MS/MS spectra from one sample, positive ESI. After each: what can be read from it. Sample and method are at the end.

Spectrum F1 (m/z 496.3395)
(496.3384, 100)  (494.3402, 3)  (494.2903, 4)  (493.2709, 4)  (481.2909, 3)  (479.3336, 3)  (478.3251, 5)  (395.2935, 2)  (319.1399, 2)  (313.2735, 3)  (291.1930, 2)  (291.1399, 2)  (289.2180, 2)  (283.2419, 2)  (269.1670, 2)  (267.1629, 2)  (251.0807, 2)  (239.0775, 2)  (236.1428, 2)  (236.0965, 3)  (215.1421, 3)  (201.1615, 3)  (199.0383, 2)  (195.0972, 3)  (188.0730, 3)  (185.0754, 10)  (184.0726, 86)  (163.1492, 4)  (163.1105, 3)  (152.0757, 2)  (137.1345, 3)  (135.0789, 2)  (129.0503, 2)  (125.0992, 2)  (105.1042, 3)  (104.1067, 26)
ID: Main product ions: 184.0726 C5H15NO4P+, 104.1067 C5H14NO+. Level 3: LPC 16:0 | C24H50NO7P | [M+H]+. Elutes at 5.9 min.

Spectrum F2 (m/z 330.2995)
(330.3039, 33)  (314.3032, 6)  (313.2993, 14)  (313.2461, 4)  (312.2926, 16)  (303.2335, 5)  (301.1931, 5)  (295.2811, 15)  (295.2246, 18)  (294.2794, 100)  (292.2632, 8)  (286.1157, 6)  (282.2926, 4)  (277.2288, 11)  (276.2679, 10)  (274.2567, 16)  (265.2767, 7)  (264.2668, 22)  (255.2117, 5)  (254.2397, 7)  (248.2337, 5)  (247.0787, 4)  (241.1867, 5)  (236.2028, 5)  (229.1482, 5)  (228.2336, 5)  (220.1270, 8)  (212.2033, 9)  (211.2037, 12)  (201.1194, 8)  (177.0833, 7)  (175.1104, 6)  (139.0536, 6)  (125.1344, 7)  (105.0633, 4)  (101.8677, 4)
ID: Peaks explained: 294.2794 C19H36NO+, 276.2679 C19H34N+, 264.2668 C18H34N+. The ion is C19H40NO3+. Elutes at 5.1 min.

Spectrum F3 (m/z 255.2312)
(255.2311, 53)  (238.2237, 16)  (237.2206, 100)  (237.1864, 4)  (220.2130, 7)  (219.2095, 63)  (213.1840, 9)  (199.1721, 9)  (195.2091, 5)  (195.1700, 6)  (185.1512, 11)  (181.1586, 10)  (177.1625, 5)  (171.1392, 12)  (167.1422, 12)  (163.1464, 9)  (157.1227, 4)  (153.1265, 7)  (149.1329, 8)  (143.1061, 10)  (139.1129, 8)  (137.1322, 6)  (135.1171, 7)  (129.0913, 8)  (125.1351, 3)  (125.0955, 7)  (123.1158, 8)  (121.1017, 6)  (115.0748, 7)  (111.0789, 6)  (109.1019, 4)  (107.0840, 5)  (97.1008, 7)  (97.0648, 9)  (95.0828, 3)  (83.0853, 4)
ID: Fragments: 237.2206 C16H29O+, 219.2095 C16H27+. The ion is C16H31O2+. Elutes at 6.1 min.

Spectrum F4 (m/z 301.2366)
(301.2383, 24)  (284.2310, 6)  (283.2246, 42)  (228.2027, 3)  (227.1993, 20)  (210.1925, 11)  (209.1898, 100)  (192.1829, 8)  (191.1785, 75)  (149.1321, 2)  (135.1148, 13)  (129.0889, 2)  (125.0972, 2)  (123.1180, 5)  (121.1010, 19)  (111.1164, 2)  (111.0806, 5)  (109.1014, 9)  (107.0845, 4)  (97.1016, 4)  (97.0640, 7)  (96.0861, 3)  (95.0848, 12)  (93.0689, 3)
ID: Fragment formulas: 283.2246 C17H31O3+, 227.1993 C14H27O2+, 209.1898 C14H25O+, 191.1785 C14H23+, 121.1010 C9H13+, 95.0848 C7H11+. The ion is C17H33O4+. Likely class: Glycerolipids. Elutes at 6.1 min.

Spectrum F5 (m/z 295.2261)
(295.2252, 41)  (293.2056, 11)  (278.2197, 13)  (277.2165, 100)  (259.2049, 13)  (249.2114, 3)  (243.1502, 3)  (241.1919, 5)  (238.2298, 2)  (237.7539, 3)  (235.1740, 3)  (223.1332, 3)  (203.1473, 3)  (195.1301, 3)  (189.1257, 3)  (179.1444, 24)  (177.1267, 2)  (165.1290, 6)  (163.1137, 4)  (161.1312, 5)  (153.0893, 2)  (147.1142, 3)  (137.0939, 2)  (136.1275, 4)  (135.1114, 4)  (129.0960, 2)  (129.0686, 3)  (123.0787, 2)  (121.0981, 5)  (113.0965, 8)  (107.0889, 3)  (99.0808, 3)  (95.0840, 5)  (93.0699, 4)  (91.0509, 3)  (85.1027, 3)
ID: Main product ions: 277.2165 C18H29O2+, 259.2049 C18H27O+, 161.1312 C12H17+, 113.0965 C7H13O+. C18H31O3+; most likely C18H30O3 as [M+H]+. No structure assigned. Elutes at 6.1 min.

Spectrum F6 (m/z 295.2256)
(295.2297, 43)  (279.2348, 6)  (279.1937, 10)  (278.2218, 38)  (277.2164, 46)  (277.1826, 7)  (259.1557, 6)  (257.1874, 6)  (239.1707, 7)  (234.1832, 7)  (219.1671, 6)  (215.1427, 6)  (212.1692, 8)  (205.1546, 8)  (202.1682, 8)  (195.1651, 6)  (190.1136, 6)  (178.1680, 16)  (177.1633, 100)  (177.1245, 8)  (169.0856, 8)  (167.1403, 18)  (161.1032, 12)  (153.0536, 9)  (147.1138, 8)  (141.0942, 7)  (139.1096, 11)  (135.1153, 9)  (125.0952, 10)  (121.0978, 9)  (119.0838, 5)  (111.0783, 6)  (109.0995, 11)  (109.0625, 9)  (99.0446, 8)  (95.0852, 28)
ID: The ion is C18H31O3+. Elutes at 4.9 min.

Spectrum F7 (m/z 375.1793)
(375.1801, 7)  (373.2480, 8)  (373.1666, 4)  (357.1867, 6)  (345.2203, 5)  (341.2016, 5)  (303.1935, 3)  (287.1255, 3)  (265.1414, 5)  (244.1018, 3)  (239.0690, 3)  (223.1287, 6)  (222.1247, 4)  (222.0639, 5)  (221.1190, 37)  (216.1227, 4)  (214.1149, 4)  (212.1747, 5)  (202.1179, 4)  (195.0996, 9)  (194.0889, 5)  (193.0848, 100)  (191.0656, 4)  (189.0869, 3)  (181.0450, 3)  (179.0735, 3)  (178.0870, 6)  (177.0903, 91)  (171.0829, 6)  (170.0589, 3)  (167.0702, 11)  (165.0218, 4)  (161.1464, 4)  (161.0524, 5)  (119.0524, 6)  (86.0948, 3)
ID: Assigned ions: 265.1414 C15H21O4+, 193.0848 C11H13O3+, 177.0903 C11H13O2+, 167.0702 C9H11O3+. C21H27O6+; most likely C21H26O6 as [M+H]+. No structure assigned. Elutes at 3.0 min.
Ranked candidates for C21H26O6 [M+H]+: C=CCc1cc(OC)c(OC(C)C(O)c2ccc(O)c(OC)c2)c(OC)c1 24% | none of these 76%

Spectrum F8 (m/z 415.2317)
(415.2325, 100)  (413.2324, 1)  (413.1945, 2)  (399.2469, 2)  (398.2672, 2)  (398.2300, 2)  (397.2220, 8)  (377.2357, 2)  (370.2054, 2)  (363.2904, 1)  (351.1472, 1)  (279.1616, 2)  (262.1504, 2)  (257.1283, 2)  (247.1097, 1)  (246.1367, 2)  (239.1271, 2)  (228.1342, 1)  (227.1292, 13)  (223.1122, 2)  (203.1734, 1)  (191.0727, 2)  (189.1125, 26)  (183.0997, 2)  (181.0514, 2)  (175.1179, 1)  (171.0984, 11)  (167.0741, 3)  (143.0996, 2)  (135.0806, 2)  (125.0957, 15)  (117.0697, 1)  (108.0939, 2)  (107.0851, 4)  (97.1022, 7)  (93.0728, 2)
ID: The ion is C21H35O8+. Possibly formed in the source. Elutes at 4.3 min.

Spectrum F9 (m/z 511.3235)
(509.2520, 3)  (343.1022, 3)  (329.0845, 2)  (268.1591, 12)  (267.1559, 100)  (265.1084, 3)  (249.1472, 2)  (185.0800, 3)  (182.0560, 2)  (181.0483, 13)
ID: Fragment formulas: 267.1559 C13H24NaO4+, 181.0483 C9H9O4+. The ion is C26H48NaO8+. Elutes at 3.0 min.

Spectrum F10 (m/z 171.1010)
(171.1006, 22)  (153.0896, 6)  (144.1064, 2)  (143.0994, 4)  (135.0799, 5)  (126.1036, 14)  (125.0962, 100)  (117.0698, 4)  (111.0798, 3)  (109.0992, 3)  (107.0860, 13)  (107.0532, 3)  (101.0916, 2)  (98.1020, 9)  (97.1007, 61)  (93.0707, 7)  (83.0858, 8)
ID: Peaks explained: 153.0896 C9H13O2+, 135.0799 C9H11O+, 125.0962 C8H13O+, 107.0860 C8H11+, 97.1007 C7H13+, 83.0858 C6H11+. The ion is C9H15O3+. Elutes at 3.1 min.

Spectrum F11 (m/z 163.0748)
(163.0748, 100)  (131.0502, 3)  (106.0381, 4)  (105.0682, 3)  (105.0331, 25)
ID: The ion is C10H11O2+. Possibly formed in the source. Elutes at 4.1 min.

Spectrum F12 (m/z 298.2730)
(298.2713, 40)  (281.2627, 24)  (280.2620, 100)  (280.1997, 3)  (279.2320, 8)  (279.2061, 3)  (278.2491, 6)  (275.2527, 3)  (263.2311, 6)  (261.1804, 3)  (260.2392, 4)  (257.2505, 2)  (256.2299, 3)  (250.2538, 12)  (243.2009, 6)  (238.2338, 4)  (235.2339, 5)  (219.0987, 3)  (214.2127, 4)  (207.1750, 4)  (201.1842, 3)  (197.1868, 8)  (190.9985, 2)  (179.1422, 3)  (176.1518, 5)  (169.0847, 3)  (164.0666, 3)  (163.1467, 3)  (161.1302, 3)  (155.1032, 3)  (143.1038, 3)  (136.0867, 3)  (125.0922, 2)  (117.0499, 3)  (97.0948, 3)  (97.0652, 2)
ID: The ion is C18H36NO2+. Elutes at 4.9 min.

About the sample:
Species: Homo sapiens
Instrument: maXis
Preparation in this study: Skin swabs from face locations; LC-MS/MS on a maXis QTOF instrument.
This injection: material: facial skin swab; treatment: Colgate facial cleanser; time: day 1, 8 hours after first use
Project: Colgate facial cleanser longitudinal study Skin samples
Keywords: Facial cleanser, skin, temporal
